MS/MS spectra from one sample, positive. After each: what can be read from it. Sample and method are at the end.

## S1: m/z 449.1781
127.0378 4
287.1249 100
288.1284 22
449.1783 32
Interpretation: C21H30NaO9+; most likely C21H30O9 as [M+Na]+. No structure assigned. Estimated probability 0.93. Retention 230 s.

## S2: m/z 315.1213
86.0955 4
105.0329 31 C7H5O+
105.0692 12 C8H9+
115.0537 8 C9H7+
130.9994 6
133.0636 45 C9H9O+
143.0568 6
149.0116 6
149.0585 100 C9H9O2+
150.0640 5
161.0594 97 C10H9O2+
162.0616 10
173.1275 7
187.1052 4
193.0846 17 C11H13O3+
194.0907 4
239.0441 5
Interpretation: The ion is C18H19O5+. Estimated probability 0.91. Retention 187 s.

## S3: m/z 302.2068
69.0717 5
86.0956 85 C5H12N+
102.0913 5 C5H12NO+
123.1165 11 C9H15+
132.0996 14
143.1168 100 C7H15N2O+
144.1200 9
161.0586 10 C10H9O2+
179.0694 21
180.0771 5
189.1228 8 C8H17N2O3+
202.1047 17
216.1240 6
217.1321 4
224.0847 5
Interpretation: C14H28N3O4+; most likely C14H27N3O4 as [M+H]+. No structure assigned. Estimated probability 0.97. Retention 210 s.

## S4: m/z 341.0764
86.0958 34
193.0739 29 C13H9N2+
195.0918 15
205.0751 24 C14H9N2+
220.0632 21
221.0697 66 C14H9N2O+
222.0729 17
223.0860 37 C14H11N2O+
224.0713 35
225.0681 17
233.0704 12 C15H9N2O+
239.0812 38 C14H11N2O2+
249.0647 63 C15H9N2O2+ (C2H4O4 lost)
250.0690 22
251.0802 73 C15H11N2O2+ (C2H2O4 lost)
267.0749 65 C15H11N2O3+ (C2H2O3 lost)
277.0601 62 C16H9N2O3+ (CH2O2 + H2O lost)
294.0630 13 C16H10N2O4+•
295.0711 100 C16H11N2O4+ (CH2O2 lost)
296.0724 18
313.0828 15
341.0762 33 C17H13N2O6+ (precursor)
Interpretation: C17H13N2O6+; most likely C17H12N2O6 as [M+H]+. No structure assigned. Estimated probability 0.92. Retention 223 s.

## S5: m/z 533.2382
95.0121 16 C5H3O2+
161.0592 100 C10H9O2+
175.0744 17 C11H11O2+
187.0748 16 C12H11O2+
199.1111 17 C14H15O+
205.0487 17 C11H9O4+
215.1071 19
225.0907 15 C15H13O2+
243.0997 21 C15H15O3+
279.1370 14 C19H19O2+
321.1837 16 C22H25O2+
339.1931 14 C22H27O3+
349.1781 18 C23H25O3+
351.1946 16 C23H27O3+
367.1898 21 C23H27O4+
369.2050 27 C23H29O4+
385.2006 15 C23H29O5+
391.1889 14 C25H27O4+
395.1832 14 C24H27O5+
409.2011 18
455.2062 14 C26H31O7+ (C2H6O3 lost)
515.2281 15
Interpretation: C28H37O10+; most likely C28H36O10 as [M+H]+. No structure assigned. Estimated probability 0.98. Retention 257 s.
Structure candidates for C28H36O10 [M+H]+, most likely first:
Nomilinic acid, CC(=O)OC(CC(=O)O)C1(C)C(C(C)(C)O)CC(=O)C2(C)C1CCC1(C)C(c3ccoc3)OC(=O)C3OC312 (48%)
CC(=O)OC(C)(C)C1C(=O)CC2(C)C(CCC3(C)C(c4ccoc4)OC(=O)C4OC432)C1(C)C(O)CC(=O)O (6%)
CC(=O)OC1CC2C(C)(C)OC(=O)CC(O)C2(C)C2C(O)CC3(C)C(c4ccoc4)OC(=O)C4OC43C12C (5%)
none of these (41%)

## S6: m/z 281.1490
91.0528 10 C7H7+
92.0556 6
94.0623 8
105.0693 6 C8H9+
116.0683 6
136.0747 100 C8H10NO+
137.0796 10
147.0435 7 C9H7O2+
149.0087 6
165.0541 9 C9H9O3+
Interpretation: C14H21N2O4+; most likely C14H20N2O4 as [M+H]+. No structure assigned. Class: Carboxylic acids and derivatives. Estimated probability 0.95. Retention 41 s.
Structure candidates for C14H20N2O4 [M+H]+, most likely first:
CCCC(N)C(=O)NC(Cc1ccc(O)cc1)C(=O)O (11%)
Tyrosyl-Valine, CC(C)C(NC(=O)C(N)Cc1ccc(O)cc1)C(=O)O (5%)
CCC(CN)C(=O)NC(Cc1ccc(O)cc1)C(=O)O (3%)
none of these (81%)

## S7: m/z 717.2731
203.0517 54 C6H12NaO6+
433.1983 10
434.2026 5
441.1872 4
459.1894 5
468.1771 5
471.2331 4
485.1862 5 C19H33O14+
486.1877 4
493.2183 32
494.2277 11
495.2315 5
511.2303 5
537.2092 45 C28H34NaO9+
538.2142 18
539.2139 4
555.2249 15
556.2189 7
673.2831 16 C33H46NaO13+ (CO2 lost)
674.2903 5
699.2637 4
717.2735 100 C34H46NaO15+ (precursor)
Interpretation: C34H46NaO15+; most likely C34H46O15 as [M+Na]+. No structure assigned. Estimated probability 0.90. Retention 256 s.
Structure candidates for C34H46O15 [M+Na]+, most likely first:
Nomilin glucoside, CC(=O)OC1CC(=O)OC(C)(C)C2CC(=O)C3(C)C(CCC(C)(C(OC4OC(CO)C(O)C(O)C4O)c4ccoc4)C34OC4C(=O)O)C12C (27%)
none of these (73%)

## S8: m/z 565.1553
283.0605 33
284.0658 7
313.0705 100 C17H13O6+
314.0741 19
315.0764 5
337.0692 28 C19H13O6+
338.0748 5
343.0839 7 C11H19O12+
349.0716 4
351.0872 4
361.0690 4
367.0797 16 C20H15O7+
368.0854 4
379.0820 18
380.0827 4
397.0922 36
398.0930 10
415.1007 45 C21H19O9+
416.1039 12
433.1127 72 C21H21O10+
434.1150 17
565.1536 24 C26H29O14+ (precursor)
Interpretation: C26H29O14+; most likely C26H28O14 as [M+H]+. No structure assigned. Estimated probability 0.96. Retention 223 s.
Structure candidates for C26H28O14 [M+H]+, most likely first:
O=c1cc(-c2ccc(O)cc2)oc2c(C3OC(CO)C(O)C(O)C3OC3OCC(O)C(O)C3O)c(O)cc(O)c12 (34%)
Isovitexin 2''-O-arabinoside, O=c1cc(-c2ccc(O)cc2)oc2cc(O)c(C3OC(CO)C(O)C(O)C3OC3OCC(O)C(O)C3O)c(O)c12 (13%)
none of these (53%)

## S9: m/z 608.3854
87.0434 4 C4H7O2+
89.0593 45 C4H9O2+
90.0623 4
131.0683 4
133.0847 100 C6H13O3+
134.0858 6
175.0995 4
177.1121 37 C8H17O4+
178.1098 3
221.1368 12 C10H21O5+
265.1602 4
309.1868 3
317.0681 5
353.2138 4
591.3582 22
592.3629 6
608.3884 8 C26H58NO14+ (precursor)
Interpretation: Tentative: HO-PEG13-OH (C26H54O14, [M+NH4]+), OCCOCCOCCOCCOCCOCCOCCOCCOCCOCCOCCOCCOCCO, or a close isomer. Retention 235 s.

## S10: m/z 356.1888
111.0263 11 C6H7S+
111.0793 12 C7H11O+
119.0855 7 C9H11+
121.0972 8
137.0935 10
147.0789 25 C10H11O+
147.1156 11 C11H15+
157.0992 10
159.1197 10 C9H19S+
161.0947 11 C11H13O+
175.1096 10
175.1459 9
177.1254 8 C12H17O+
187.1395 9
191.0876 9 C12H15S+
201.1213 7
215.1419 21 C15H19O+
217.1576 100 C15H21O+
218.1623 10
249.1285 30 C15H21OS+
321.1485 11 C18H25O3S+ (H2O + NH3 lost)
338.1774 9 C18H28NO3S+ (H2O lost)
Interpretation: The ion is C18H30NO4S+. Estimated probability 0.93. Retention 218 s.

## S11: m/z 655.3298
114.0550 8 C5H8NO2+
142.0489 14 C6H8NO3+
183.1100 3
187.1081 5
199.1080 6
211.1068 6 C10H15N2O3+
215.1034 6 C10H11N6+
227.1014 11
231.1336 54
232.1383 5
284.1221 4 C12H18N3O5+
314.1725 4 C19H24NO3+
328.1511 21
329.1547 4
332.1808 8 C14H26N3O6+
338.1102 3
425.2003 9
445.2302 11 C24H33N2O6+
540.2592 4
558.2776 84
559.2817 23
655.3287 100 C29H47N6O11+ (precursor)
Interpretation: C29H47N6O11+; most likely C29H46N6O11 as [M+H]+. No structure assigned. Class: Carboxylic acids and derivatives. Estimated probability 0.96. Retention 41 s.
Structure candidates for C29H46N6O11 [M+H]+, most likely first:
CC(C)C(NC(=O)C1CC(O)CN1C(=O)C(NC(=O)C1CC(O)CN1C(=O)C1CC(O)CN1C(=O)C1CCCN1)C(C)O)C(=O)O (in silico) (16%)
none of these (84%)

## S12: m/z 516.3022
116.0681 11
155.1188 4
159.0904 3
173.1274 100 C8H17N2O2+
174.1302 13
177.0536 7 C10H9O3+
183.1116 4
193.0947 3
201.1215 62 C9H17N2O3+
202.1264 8
215.1394 8
216.1326 3
258.1427 7 C11H20N3O4+
260.1138 4
284.1605 56
285.1628 12
302.1702 34 C13H24N3O5+
310.1827 3
355.2363 3
383.2300 14
384.2307 4
401.2369 4 C18H33N4O6+
Interpretation: C23H42N5O8+; most likely C23H41N5O8 as [M+H]+. No structure assigned. Class: Carboxylic acids and derivatives. Estimated probability 0.97. Retention 202 s.
Structure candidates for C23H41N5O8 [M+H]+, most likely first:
CC(C)C(NC(=O)C(N)C(C)O)C(=O)NC(C(=O)NC(C(=O)N1CCCC1C(=O)O)C(C)C)C(C)O (in silico) (17%)
none of these (83%)

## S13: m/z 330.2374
72.0803 43 C4H10N+
73.0850 4
84.0810 6 C5H10N+
86.0957 17 C5H12N+
105.0321 29 C7H5O+
116.1074 9
123.1140 6
128.1061 6 C7H14NO+
129.1006 5 C6H13N2O+
132.1009 5 C6H14NO2+
149.0585 100 C9H9O2+
167.0684 4 C9H11O3+
171.1473 45 C9H19N2O+
173.1295 14
185.1626 8
199.1443 9
231.1679 13 C11H23N2O3+ (C5H9NO lost)
268.1065 10
283.0678 4
Interpretation: C16H32N3O4+; most likely C16H31N3O4 as [M+H]+. No structure assigned. Estimated probability 0.95. Retention 201 s.
Structure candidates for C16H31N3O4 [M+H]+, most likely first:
Val-Val-Ile, CCC(C)C(NC(=O)C(NC(=O)C(N)C(C)C)C(C)C)C(=O)O (8%)
Val-Val-Leu, CC(C)CC(NC(=O)C(NC(=O)C(N)C(C)C)C(C)C)C(=O)O (5%)
none of these (87%)

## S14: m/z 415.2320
107.0485 6
111.0801 6 C7H11O+
119.0846 6 C9H11+
127.0389 8 C6H7O3+
133.0994 5 C10H13+
145.0463 6
149.1329 5
157.0997 5
177.1270 96 C12H17O+
178.1326 11
217.1572 15 C15H21O+
235.1691 100 C15H23O2+
236.1730 22
253.1786 24 C15H25O3+
254.1825 5
321.0834 6
Interpretation: Level 3: related to the [M+H]+ ion of 3,5,5-Trimethyl-4-[3-(beta-D-glucopyranosyloxy)butyl]-2-cyclohexene-1-one, CC1=CC(=O)CC(C)(C)C1CCC(C)OC1OC(CO)C(O)C(O)C1O, with +C2H2O (+42.0106 Da). 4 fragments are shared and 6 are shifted. Formula C21H34O8, [M+H]+. The formula is firmer than the structure. Retention 223 s.

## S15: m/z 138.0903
77.0378 29 C6H5+ (C2H7NO lost)
78.0427 4
91.0537 42 C7H7+ (CH5NO lost)
92.0513 7
93.0684 18 C7H9+ (CH3NO lost)
94.0706 3
95.0486 41 C6H7O+ (C2H5N lost)
103.0538 100 C8H7+ (H2O + NH3 lost)
104.0564 12
105.0438 91
106.0463 7
110.0599 9 C6H8NO+ (C2H4 lost)
121.0634 56 C8H9O+ (NH3 lost)
122.0672 11
Interpretation: The ion is C8H12NO+. Class: Benzene and substituted derivatives. Estimated probability 1.00. Retention 25 s.

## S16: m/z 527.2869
120.0799 100 C8H10N+
121.0829 6
135.1164 5 C10H15+
136.0745 100 C8H10NO+
137.0784 9
171.1470 4
182.0776 4
219.1486 27 C13H19N2O+
235.1427 49 C13H19N2O2+
236.1434 7
247.1432 13 C14H19N2O2+
263.1404 30
265.1545 52 C14H21N2O3+
266.1561 5
281.1529 4 C19H21O2+
283.1431 20 C17H19N2O2+
284.1495 5
311.1356 11 C18H19N2O3+
377.0134 4
395.0235 4
428.2248 4
481.2376 4
Interpretation: C28H39N4O6+; most likely C28H38N4O6 as [M+H]+. No structure assigned. Class: Polypeptides. Estimated probability 0.99. Retention 277 s.
Structure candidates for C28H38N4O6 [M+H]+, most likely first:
CC(C)C(N)C(=O)NC(Cc1ccc(O)cc1)C(=O)NC(Cc1ccccc1)C(=O)NC(C(=O)O)C(C)C (in silico) (19%)
none of these (81%)

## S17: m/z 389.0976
106.0640 4 C7H8N+
124.0377 3 C6H6NO2+
132.0424 8
138.0545 8 C7H8NO2+
148.0399 4
150.0536 27 C8H8NO2+
151.0558 4
152.0705 5 C8H10NO2+
176.0708 3
177.0556 4 C13H7N+•
188.0691 5 C11H10NO2+
194.0426 7 C9H8NO4+
195.0522 6 C9H9NO4+•
253.0568 6 C11H11NO6+•
253.0952 5 C15H13N2O2+
269.0893 5 C15H13N2O3+
297.0865 10 C16H13N2O4+ (C2H4O4 lost)
299.1029 5
301.1158 3 C16H17N2O4+ (C2O4 lost)
343.0913 16 C17H15N2O6+ (CH2O2 lost)
345.1082 6 C17H17N2O6+ (CO2 lost)
389.0970 100 C18H17N2O8+ (precursor)
Interpretation: C18H17N2O8+; most likely C18H16N2O8 as [M+H]+. No structure assigned. Estimated probability 0.96. Retention 53 s.
Structure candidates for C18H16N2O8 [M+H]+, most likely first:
Betanidin, O=C(O)C1=NC(C(=O)O)CC(C=CN2c3cc(O)c(O)cc3CC2C(=O)O)=C1 (30%)
none of these (70%)

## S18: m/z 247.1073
110.0681 5
115.0493 4 C4H7N2O2+
118.0633 18
119.0669 3
120.0808 5
130.0644 22 C9H8N+ indolylmethyl (quinolinium)
132.0803 44 C9H10N+ (piece *Cc1c[nH]c2ccccc12)
133.0837 4
142.0639 20 C10H8N+
143.0730 8
144.0791 17 C10H10N+
146.0592 72 C9H8NO+
147.0642 8
154.0696 6
159.0906 100 C10H11N2+ tryptophan immonium
160.0740 3 C10H10NO+ (C3H5NO2 lost)
160.0950 9
167.0714 3
170.0582 22 C11H8NO+ (C2H7NO2 lost)
188.0709 54
189.0714 6
201.0971 7
Interpretation: C13H14N2O3, seen as [M+H]+. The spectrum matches N-Acetyltryptophan, C(=O)(O)C(Cc1c[nH]c2ccccc12)N=C(C)O (MSI level 2). (Organic acids and derivatives / Carboxylic acids and derivatives). Retention 221 s.

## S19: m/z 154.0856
65.0378 3
77.0401 4
91.0536 100 C7H7+ (CH5NO2 lost)
92.0571 11
94.0408 4
103.0514 3
105.0431 5
119.0483 43 C8H7O+ (H2O + NH3 lost)
121.0645 7
137.0592 46 C8H9O2+ (NH3 lost)
Interpretation: The ion is C8H12NO2+. Class: Phenols. Estimated probability 1.00. Retention 23 s.

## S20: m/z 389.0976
106.0642 4 C7H8N+
132.0434 8 C8H6NO+
150.0540 28 C8H8NO2+
151.0580 3
152.0686 3
162.0540 3 C9H8NO2+
176.0715 3
194.0445 5 C9H8NO4+
195.0502 4
246.0751 3 C13H12NO4+
253.0596 5 C14H9N2O3+
253.0966 4 C15H13N2O2+
255.1107 4 C15H15N2O2+
269.0901 5 C15H13N2O3+
271.0732 3
297.0859 10 C16H13N2O4+ (C2H4O4 lost)
298.0894 3
299.1019 5 C16H15N2O4+ (C2H2O4 lost)
343.0927 15
344.0972 3
345.1057 4 C17H17N2O6+ (CO2 lost)
389.0975 100 C18H17N2O8+ (precursor)
Interpretation: C18H17N2O8+; most likely C18H16N2O8 as [M+H]+. No structure assigned. Estimated probability 0.98. Retention 76 s.
Structure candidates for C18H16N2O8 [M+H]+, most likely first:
Betanidin, O=C(O)C1=NC(C(=O)O)CC(C=CN2c3cc(O)c(O)cc3CC2C(=O)O)=C1 (30%)
none of these (70%)

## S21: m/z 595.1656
295.0594 26 C17H11O5+
307.0595 29 C18H11O5+
325.0697 91 C18H13O6+
337.0701 63 C19H13O6+
349.0714 27
355.0814 66
379.0818 100
380.0854 23
391.0827 48 C15H19O12+
403.0807 36
409.0925 76
421.0923 61
427.1026 47
439.1039 63 C16H23O14+
457.1140 97 C16H25O15+
458.1193 28
475.1183 27 C23H23O11+
481.1123 36 C25H21O10+
499.1235 25 C25H23O11+ (C2H8O4 lost)
523.1259 27
541.1325 30 C27H25O12+ (3 H2O lost)
559.1461 28
Interpretation: [M+H]+, C27H30O15, O=c1cc(-c2ccc(O)cc2)oc2c(C3OC(CO)C(O)C(O)C3O)c(O)c(C3OC(CO)C(O)C(O)C3O)c(O)c12, Vicenin 2 [level 2] Ambiguous: 5,7-dihydroxy-3-(4-hydroxyphenyl)-6,8-bis[3,4,5-trihydroxy-6-(hydroxymethyl)oxan-2-yl]chromen-4-one (O=c1c(-c2ccc(O)cc2)coc2c(C3OC(CO)C(O)C(O)C3O)c(O)c(C3OC(CO)C(O)C(O)C3O)c(O)c12) fits too. Compound class: Flavonoids. Retention 200 s.

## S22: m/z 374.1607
91.0541 9 C7H7+
117.0322 4 C8H5O+
119.0478 21 C8H7O+
145.0282 5 C9H5O2+
147.0437 41 C9H7O2+
148.0443 6
151.0739 20 C9H11O2+
157.0402 6
175.0391 94
176.0408 8
177.0536 7 C10H9O3+
179.0694 5 C10H11O3+
207.0642 100 C11H11O4+
208.0702 10
Interpretation: The ion is C20H24NO6+. Class: Cinnamic acids and derivatives. Estimated probability 1.00. Retention 272 s.

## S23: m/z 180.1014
65.0396 4
91.0538 8 C7H7+ (C3H7NO2 lost)
92.0492 65 C6H6N+ (C4H8O2 lost)
93.0530 6
94.0644 3 C6H8N+ (C4H6O2 lost)
105.0444 5
105.0693 5 C8H9+ (C2H5NO2 lost)
106.0640 11 C7H8N+ (C3H6O2 lost)
107.0853 8 C8H11+ (C2H3NO2 lost)
115.0538 8 C9H7+ (CH7NO2 lost)
117.0689 12 C9H9+ (CH5NO2 lost)
118.0642 10 C8H8N+ (C2H6O2 lost)
119.0706 18
132.0794 10 C9H10N+ (CH4O2 lost)
134.0942 25
152.1064 100 C9H14NO+ (CO lost)
153.1102 6
Interpretation: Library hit: fusaric acid; C10H13NO2; [M+H]+; CCCCc1ccc(C(=O)O)nc1. Belongs to Pyridines and derivatives. Retention 183 s.

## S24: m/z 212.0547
65.0384 4
70.0653 6
80.0493 7 C5H6N+
92.0495 23 C6H6N+
98.0572 5
104.0502 6
105.0432 7
108.0436 11 C6H6NO+
110.0599 6 C6H8NO+
116.0698 7
120.0444 27 C7H6NO+ (C2H4O4 lost)
121.0300 4
130.0281 4
134.0587 4
138.0550 25 C7H8NO2+ (C2H2O3 lost)
148.0385 45 C8H6NO2+ (CH2O2 + H2O lost)
149.0412 4
166.0494 59 C8H8NO3+ (CH2O2 lost)
167.0532 5
184.0595 100 C8H10NO4+ (CO lost)
185.0643 11
212.0571 4
Interpretation: C9H10NO5+; most likely C9H9NO5 as [M+H]+. No structure assigned. Estimated probability 0.98. Retention 27 s.
Structure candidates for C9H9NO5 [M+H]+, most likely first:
4-(2-hydroxyethyl)pyridine-2,6-dicarboxylic acid, O=C(O)c1cc(CCO)cc(C(=O)O)n1 (23%)
O=C(O)c1ccc(CC(O)C(=O)O)cn1 (in silico) (8%)
O=C(O)C(=O)C=CC1=CNC(C(=O)O)C1 (3%)
none of these (66%)

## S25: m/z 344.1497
105.0328 8
117.0325 14 C8H5O+
119.0493 6 C8H7O+
145.0275 68 C9H5O2+
146.0311 5
149.0573 8
150.0663 4
151.0735 21 C9H11O2+
163.0765 6
177.0544 100 C10H9O3+
178.0571 12
284.0685 11
285.0705 3
312.0631 9
330.0723 7
Interpretation: Tentative: n-feruloyl-3-methoxytyramine (C19H21NO5, [M+H]+), COc1cc(C=CC(O)=NCCc2ccc(O)c(OC)c2)ccc1O, or a close isomer. Belongs to Phenylpropanoids and polyketides > Cinnamic acids and derivatives. Retention 272 s.

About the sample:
Source given for the study: food metagenome
Acquired on: maXis
Setting: liquid
Extract: ethanol-water (9:1)
Method: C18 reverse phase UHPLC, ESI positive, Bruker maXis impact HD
Food category: beverage_nonalcoholic
Material: beverage
Study: GFOP - Food - Beverage - Data set 1
Keywords: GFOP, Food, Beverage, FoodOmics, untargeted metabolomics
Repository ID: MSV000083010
